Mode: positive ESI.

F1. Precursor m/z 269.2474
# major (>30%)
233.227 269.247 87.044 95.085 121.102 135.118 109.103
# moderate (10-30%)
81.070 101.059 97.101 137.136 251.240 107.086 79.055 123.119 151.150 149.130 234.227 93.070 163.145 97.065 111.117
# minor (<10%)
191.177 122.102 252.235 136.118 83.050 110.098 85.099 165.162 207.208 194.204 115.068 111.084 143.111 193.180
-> Ion formula C17H33O2+; adduct and structure open. (p = 1.00). RT 5.7 min.
Annotated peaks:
269.247 precursor
233.227 C17H29+ (2 H2O lost)
121.102 C9H13+
111.117 C8H15+
107.086 C8H11+
101.059 C5H9O2+
97.101 C7H13+
97.065 C6H9O+
95.085 C7H11+
93.070 C7H9+
87.044 C4H7O2+
81.070 C6H9+

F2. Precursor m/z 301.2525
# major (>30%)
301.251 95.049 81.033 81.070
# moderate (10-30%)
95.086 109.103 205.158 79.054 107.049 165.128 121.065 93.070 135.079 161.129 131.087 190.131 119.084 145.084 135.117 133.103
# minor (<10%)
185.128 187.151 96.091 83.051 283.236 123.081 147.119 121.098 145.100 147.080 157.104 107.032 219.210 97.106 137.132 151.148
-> Ion formula C21H33O+; adduct and structure open. (p = 0.99). RT 7.0 min.
Candidates, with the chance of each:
0.44 2-[(1E,8Z,11Z)-heptadeca-1,8,11-trienyl]furan, CCCCCC=CCC=CCCCCCC=Cc1ccco1 as [M+H]+
0.09 1,4-Epoxy-16-hydroxyheneicos-1,3,12,14-tetraene, CCCCCC(O)C=CC=CCCCCCCCc1ccco1 as [M+H-H2O]+
0.47 none of these
Annotated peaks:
301.251 precursor
219.210 C16H27+ (C5H6O lost)
205.158 C14H21O+ (C7H12 lost)
165.128 C11H17O+
151.148 C11H19+
147.080 C10H11O+
145.100 C11H13+
137.132 C10H17+
135.117 C10H15+
135.079 C9H11O+
123.081 C8H11O+
121.065 C8H9O+
107.049 C7H7O+
95.086 C7H11+
95.049 C6H7O+
93.070 C7H9+
81.070 C6H9+
81.033 C5H5O+
79.054 C6H7+

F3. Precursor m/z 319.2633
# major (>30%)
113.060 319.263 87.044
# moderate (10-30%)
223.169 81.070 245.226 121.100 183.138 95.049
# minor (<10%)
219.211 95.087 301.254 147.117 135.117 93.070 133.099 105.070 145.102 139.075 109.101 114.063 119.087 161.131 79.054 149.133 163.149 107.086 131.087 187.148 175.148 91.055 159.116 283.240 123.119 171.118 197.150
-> Ion formula C21H35O2+; adduct and structure open. (p = 1.00). RT 6.5 min.
Annotated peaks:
319.263 precursor
301.254 C21H33O+ (H2O lost)
283.240 C21H31+ (2 H2O lost)
245.226 C18H29+ (C3H6O2 lost)
223.169 C14H23O2+ (C7H12 lost)
219.211 C16H27+
187.148 C14H19+
183.138 C11H19O2+
175.148 C13H19+
163.149 C12H19+
161.131 C12H17+
159.116 C12H15+
149.133 C11H17+
147.117 C11H15+
139.075 C8H11O2+
135.117 C10H15+
121.100 C9H13+
113.060 C6H9O2+
109.101 C8H13+
107.086 C8H11+
105.070 C8H9+
95.049 C6H7O+
93.070 C7H9+
87.044 C4H7O2+
81.070 C6H9+
79.054 C6H7+

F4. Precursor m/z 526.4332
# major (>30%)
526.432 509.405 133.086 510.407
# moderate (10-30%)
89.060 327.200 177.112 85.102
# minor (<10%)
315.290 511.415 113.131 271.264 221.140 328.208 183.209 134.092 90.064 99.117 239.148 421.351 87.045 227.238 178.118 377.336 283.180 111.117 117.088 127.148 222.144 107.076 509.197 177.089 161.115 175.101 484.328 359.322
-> Ion C27H60NO8+, likely [M+NH4]+ of C27H56O8; structure open. Class: Organooxygen compounds. (p = 0.92). RT 6.7 min.
Candidates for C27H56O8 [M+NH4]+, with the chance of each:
0.23 CCCCCCCCCCCCCOCCOCCOCCOCCOCCOCCOCCO
0.16 CC(C)CCCCCCCCCCOCCOCCOCCOCCOCCOCCOCCO
0.61 none of these
Annotated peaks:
526.432 precursor
509.405 C27H57O8+ (NH3 lost)
327.200 C14H31O8+
271.264 C17H35O2+
113.131 C8H17+
85.102 C6H13+

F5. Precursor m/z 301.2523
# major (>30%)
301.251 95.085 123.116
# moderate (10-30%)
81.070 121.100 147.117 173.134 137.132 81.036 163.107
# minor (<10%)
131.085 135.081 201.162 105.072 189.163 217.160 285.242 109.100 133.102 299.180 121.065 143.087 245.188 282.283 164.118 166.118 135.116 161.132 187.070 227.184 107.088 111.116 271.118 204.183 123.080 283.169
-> Ion formula C21H33O+; adduct and structure open. (p = 0.97). RT 5.9 min.
Candidates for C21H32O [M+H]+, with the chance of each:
0.24 Allylestrenol, C=CCC1(O)CCC2C3CCC4=CCCCC4C3CCC21C
0.06 COCC=C(C)C=CC=C(C)C=CC1=C(C)CCCC1(C)C
0.70 none of these
Annotated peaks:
301.251 precursor
189.163 C14H21+
161.132 C12H17+
147.117 C11H15+
137.132 C10H17+
135.116 C10H15+
135.081 C9H11O+
133.102 C10H13+
131.085 C10H11+
123.116 C9H15+
123.080 C8H11O+
121.065 C8H9O+
109.100 C8H13+
95.085 C7H11+
81.070 C6H9+

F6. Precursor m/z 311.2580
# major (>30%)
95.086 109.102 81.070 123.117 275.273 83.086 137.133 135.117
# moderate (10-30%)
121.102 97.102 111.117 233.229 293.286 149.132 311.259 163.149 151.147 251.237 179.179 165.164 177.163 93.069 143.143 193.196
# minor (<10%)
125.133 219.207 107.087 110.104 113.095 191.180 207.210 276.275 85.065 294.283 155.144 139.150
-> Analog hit: Avocadene 2-acetate | C=CCCCCCCCCCCCC(O)CC(CO)OC(C)=O | [M+H]+ | delta -18.0106 | -H2O. That gives C19H35O3+. The link is tentative. RT 6.2 min.
Annotated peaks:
311.259 precursor
251.237 C17H31O+ (C2H4O2 lost)
207.210 C15H27+
193.196 C14H25+
179.179 C13H23+
177.163 C13H21+
165.164 C12H21+
163.149 C12H19+
155.144 C10H19O+
151.147 C11H19+
149.132 C11H17+
137.133 C10H17+
135.117 C10H15+
123.117 C9H15+
121.102 C9H13+
111.117 C8H15+
109.102 C8H13+
97.102 C7H13+
95.086 C7H11+
85.065 C5H9O+
83.086 C6H11+
81.070 C6H9+

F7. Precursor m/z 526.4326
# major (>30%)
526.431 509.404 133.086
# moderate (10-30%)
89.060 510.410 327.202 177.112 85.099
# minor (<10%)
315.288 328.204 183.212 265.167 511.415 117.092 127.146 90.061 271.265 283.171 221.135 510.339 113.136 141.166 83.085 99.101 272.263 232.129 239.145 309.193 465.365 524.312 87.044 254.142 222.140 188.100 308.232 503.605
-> Ion C27H60NO8+, likely [M+NH4]+ of C27H56O8; structure open. Class: Organooxygen compounds. (p = 0.91). RT 6.8 min.
Candidates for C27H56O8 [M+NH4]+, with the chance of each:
0.23 CCCCCCCCCCCCCOCCOCCOCCOCCOCCOCCOCCO
0.16 CC(C)CCCCCCCCCCOCCOCCOCCOCCOCCOCCOCCO
0.61 none of these
Annotated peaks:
526.431 precursor
509.404 C27H57O8+ (NH3 lost)
327.202 C14H31O8+

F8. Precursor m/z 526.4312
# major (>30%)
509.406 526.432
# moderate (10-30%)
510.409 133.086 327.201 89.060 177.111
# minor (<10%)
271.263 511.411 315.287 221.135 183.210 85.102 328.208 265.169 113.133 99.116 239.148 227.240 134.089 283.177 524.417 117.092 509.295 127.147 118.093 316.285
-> Ion C27H60NO8+, likely [M+NH4]+ of C27H56O8; structure open. Class: Organooxygen compounds. (p = 0.92). RT 6.8 min.
Candidates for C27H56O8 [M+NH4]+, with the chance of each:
0.23 CCCCCCCCCCCCCOCCOCCOCCOCCOCCOCCOCCO
0.16 CC(C)CCCCCCCCCCOCCOCCOCCOCCOCCOCCOCCO
0.61 none of these
Annotated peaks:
526.432 precursor
509.406 C27H57O8+ (NH3 lost)
327.201 C14H31O8+
271.263 C17H35O2+
183.210 C13H27+

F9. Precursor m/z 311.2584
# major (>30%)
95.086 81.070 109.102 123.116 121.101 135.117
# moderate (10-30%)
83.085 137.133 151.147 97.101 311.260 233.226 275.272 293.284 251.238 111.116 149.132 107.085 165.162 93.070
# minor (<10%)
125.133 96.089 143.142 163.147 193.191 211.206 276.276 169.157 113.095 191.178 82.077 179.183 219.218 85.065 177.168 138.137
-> Ion formula C19H35O3+; adduct and structure open. Class: Fatty Acyls. (p = 1.00). RT 6.2 min.
Annotated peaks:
311.260 precursor
251.238 C17H31O+ (C2H4O2 lost)
233.226 C17H29+ (C2H6O3 lost)
211.206 C14H27O+
163.147 C12H19+
151.147 C11H19+
149.132 C11H17+
143.142 C9H19O+
137.133 C10H17+
135.117 C10H15+
125.133 C9H17+
123.116 C9H15+
121.101 C9H13+
111.116 C8H15+
109.102 C8H13+
107.085 C8H11+
97.101 C7H13+
95.086 C7H11+
93.070 C7H9+
85.065 C5H9O+
83.085 C6H11+
81.070 C6H9+

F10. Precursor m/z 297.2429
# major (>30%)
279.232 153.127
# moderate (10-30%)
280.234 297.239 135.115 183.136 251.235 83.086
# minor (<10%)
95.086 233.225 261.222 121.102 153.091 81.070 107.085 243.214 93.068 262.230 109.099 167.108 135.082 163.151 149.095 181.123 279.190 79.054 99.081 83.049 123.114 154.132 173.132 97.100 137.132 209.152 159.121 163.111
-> Ion C18H33O3+, likely [M+H]+ of C18H32O3; structure open. (p = 0.83). RT 6.3 min.
Annotated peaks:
297.239 precursor
279.232 C18H31O2+ (H2O lost)
261.222 C18H29O+ (2 H2O lost)
233.225 C17H29+ (CH2O2 + H2O lost)
153.127 C10H17O+
153.091 C9H13O2+
149.095 C10H13O+
107.085 C8H11+
95.086 C7H11+
83.086 C6H11+
81.070 C6H9+

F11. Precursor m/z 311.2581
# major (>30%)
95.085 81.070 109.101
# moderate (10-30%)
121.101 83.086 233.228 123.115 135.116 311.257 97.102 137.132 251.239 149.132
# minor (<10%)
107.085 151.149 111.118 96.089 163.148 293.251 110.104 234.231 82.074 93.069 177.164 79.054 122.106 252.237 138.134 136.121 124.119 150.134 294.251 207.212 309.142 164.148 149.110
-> Ion formula C19H35O3+; adduct and structure open. Class: Fatty Acyls. (p = 1.00). RT 6.4 min.
Annotated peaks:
311.257 precursor
163.148 C12H19+
149.132 C11H17+
137.132 C10H17+
135.116 C10H15+
121.101 C9H13+
109.101 C8H13+
107.085 C8H11+
97.102 C7H13+
95.085 C7H11+
93.069 C7H9+
83.086 C6H11+
81.070 C6H9+

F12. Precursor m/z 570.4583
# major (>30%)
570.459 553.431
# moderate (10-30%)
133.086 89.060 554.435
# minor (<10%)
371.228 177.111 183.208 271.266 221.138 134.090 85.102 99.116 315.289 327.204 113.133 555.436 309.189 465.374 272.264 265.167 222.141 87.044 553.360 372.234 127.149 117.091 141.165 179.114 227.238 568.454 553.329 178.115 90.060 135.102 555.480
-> Ion C29H64NO9+, likely [M+NH4]+ of C29H60O9; structure open. Class: Organooxygen compounds. (p = 0.97). RT 6.7 min.
Candidates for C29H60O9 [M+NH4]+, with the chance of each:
0.33 CCCCCCCCCCCCCOCCOCCOCCOCCOCCOCCOCCOCCO
0.07 CC(C)CCCCCCCCCCOCCOCCOCCOCCOCCOCCOCCOCCO
0.60 none of these
Annotated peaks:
553.431 C29H61O9+ (NH3 lost)
371.228 C16H35O9+
221.138 C10H21O5+
177.111 C8H17O4+
133.086 C6H13O3+
99.116 C7H15+
89.060 C4H9O2+
85.102 C6H13+

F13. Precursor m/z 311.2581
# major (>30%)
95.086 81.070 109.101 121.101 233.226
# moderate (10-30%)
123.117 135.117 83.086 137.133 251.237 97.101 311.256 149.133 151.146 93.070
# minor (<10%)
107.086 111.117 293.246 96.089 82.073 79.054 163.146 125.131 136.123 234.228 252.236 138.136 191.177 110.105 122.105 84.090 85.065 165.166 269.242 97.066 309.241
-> Ion formula C19H35O3+; adduct and structure open. Class: Fatty Acyls. (p = 1.00). RT 6.4 min.
Annotated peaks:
311.256 precursor
293.246 C19H33O2+ (H2O lost)
251.237 C17H31O+ (C2H4O2 lost)
233.226 C17H29+ (C2H6O3 lost)
137.133 C10H17+
135.117 C10H15+
123.117 C9H15+
121.101 C9H13+
111.117 C8H15+
109.101 C8H13+
107.086 C8H11+
97.101 C7H13+
95.086 C7H11+
93.070 C7H9+
83.086 C6H11+
81.070 C6H9+
79.054 C6H7+

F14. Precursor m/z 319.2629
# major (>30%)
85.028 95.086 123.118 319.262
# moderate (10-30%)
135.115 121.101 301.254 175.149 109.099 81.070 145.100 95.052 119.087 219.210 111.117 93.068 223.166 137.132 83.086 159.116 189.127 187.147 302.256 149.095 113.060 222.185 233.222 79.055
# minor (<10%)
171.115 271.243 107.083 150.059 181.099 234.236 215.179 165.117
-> Ion formula C21H35O2+; adduct and structure open. (p = 1.00). RT 7.0 min.
Annotated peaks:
319.262 precursor
301.254 C21H33O+ (H2O lost)
271.243 C20H31+ (CH4O2 lost)
219.210 C16H27+
215.179 C16H23+
189.127 C13H17O+
187.147 C14H19+
175.149 C13H19+
159.116 C12H15+
145.100 C11H13+
137.132 C10H17+
121.101 C9H13+
113.060 C6H9O2+
111.117 C8H15+
95.086 C7H11+
85.028 C4H5O2+
81.070 C6H9+

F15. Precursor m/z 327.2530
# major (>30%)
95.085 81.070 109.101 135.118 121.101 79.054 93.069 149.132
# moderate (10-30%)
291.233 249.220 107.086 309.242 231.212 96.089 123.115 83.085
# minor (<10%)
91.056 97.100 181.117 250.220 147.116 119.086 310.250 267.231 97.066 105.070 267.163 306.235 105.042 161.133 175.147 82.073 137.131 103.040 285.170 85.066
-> Ion C19H35O4+, likely [M+H]+ of C19H34O4; structure open. Class: Fatty Acyls. (p = 0.81). RT 5.7 min.
Candidates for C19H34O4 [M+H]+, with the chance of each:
0.30 Avocadyne Acetate, C#CCCCCCCCCCCCC(O)CC(O)COC(C)=O
0.05 1,2-dihydroxyheptadec-16-yn-4-yl acetate, C#CCCCCCCCCCCCC(CC(O)CO)OC(C)=O
0.65 none of these
Annotated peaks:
309.242 C19H33O3+ (H2O lost)
291.233 C19H31O2+ (2 H2O lost)
267.231 C17H31O2+ (C2H4O2 lost)
249.220 C17H29O+ (C2H6O3 lost)
175.147 C13H19+
161.133 C12H17+
149.132 C11H17+
147.116 C11H15+
135.118 C10H15+
121.101 C9H13+
119.086 C9H11+
109.101 C8H13+
107.086 C8H11+
105.070 C8H9+
97.100 C7H13+
95.085 C7H11+
93.069 C7H9+
85.066 C5H9O+
83.085 C6H11+
81.070 C6H9+
79.054 C6H7+

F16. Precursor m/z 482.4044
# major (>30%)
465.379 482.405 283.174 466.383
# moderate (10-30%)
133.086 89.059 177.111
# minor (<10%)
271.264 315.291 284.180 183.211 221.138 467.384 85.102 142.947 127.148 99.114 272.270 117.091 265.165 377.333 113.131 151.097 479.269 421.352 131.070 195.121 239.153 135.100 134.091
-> Ion C25H56NO7+, likely [M+NH4]+ of C25H52O7; structure open. Class: Organooxygen compounds. (p = 0.90). RT 6.8 min.
Candidates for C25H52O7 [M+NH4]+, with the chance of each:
0.33 CCCCCCCCCCCCCOCCOCCOCCOCCOCCOCCO
0.15 CC(C)CCCCCCCCCCOCCOCCOCCOCCOCCOCCO
0.52 none of these
Annotated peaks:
482.405 precursor
465.379 C25H53O7+ (NH3 lost)
283.174 C12H27O7+
183.211 C13H27+

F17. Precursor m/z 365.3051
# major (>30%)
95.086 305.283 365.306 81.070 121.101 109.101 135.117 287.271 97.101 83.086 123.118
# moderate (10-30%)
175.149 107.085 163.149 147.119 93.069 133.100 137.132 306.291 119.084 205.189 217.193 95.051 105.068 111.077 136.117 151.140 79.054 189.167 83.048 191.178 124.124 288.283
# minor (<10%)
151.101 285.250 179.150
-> Ion formula C23H41O3+; adduct and structure open. (p = 1.00). RT 7.0 min.
Annotated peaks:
365.306 precursor
305.283 C21H37O+ (C2H4O2 lost)
191.178 C14H23+
175.149 C13H19+
163.149 C12H19+
137.132 C10H17+
135.117 C10H15+
133.100 C10H13+
121.101 C9H13+
119.084 C9H11+
109.101 C8H13+
107.085 C8H11+
97.101 C7H13+
95.086 C7H11+
93.069 C7H9+
83.086 C6H11+
81.070 C6H9+
79.054 C6H7+

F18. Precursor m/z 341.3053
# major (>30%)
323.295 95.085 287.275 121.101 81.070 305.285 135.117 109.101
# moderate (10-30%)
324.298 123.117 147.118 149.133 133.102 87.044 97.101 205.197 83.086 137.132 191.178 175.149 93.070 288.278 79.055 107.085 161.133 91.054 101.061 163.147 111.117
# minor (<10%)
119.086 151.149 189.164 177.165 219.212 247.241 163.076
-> Ion C21H41O3+, likely [M+H]+ of C21H40O3; structure open. (p = 0.98). RT 6.6 min.
Candidates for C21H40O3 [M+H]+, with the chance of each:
0.27 henicosa-12,15-diene-1,2,4-triol, CCCCCC=CCC=CCCCCCCCC(O)CC(O)CO
0.05 henicosa-12,15-diene-1,2,3-triol, CCCCCC=CCC=CCCCCCCCCC(O)C(O)CO
0.68 none of these
Annotated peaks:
323.295 C21H39O2+ (H2O lost)
287.275 C21H35+ (3 H2O lost)
247.241 C18H31+ (C3H10O3 lost)
175.149 C13H19+
161.133 C12H17+
151.149 C11H19+
137.132 C10H17+
135.117 C10H15+
133.102 C10H13+
123.117 C9H15+
121.101 C9H13+
119.086 C9H11+
111.117 C8H15+
109.101 C8H13+
107.085 C8H11+
97.101 C7H13+
95.085 C7H11+
93.070 C7H9+
91.054 C7H7+
87.044 C4H7O2+
83.086 C6H11+
81.070 C6H9+
79.055 C6H7+

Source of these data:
Organism: Homo sapiens
Mass spectrometer: maXis
Material: feces
Study: Danone fermentation study
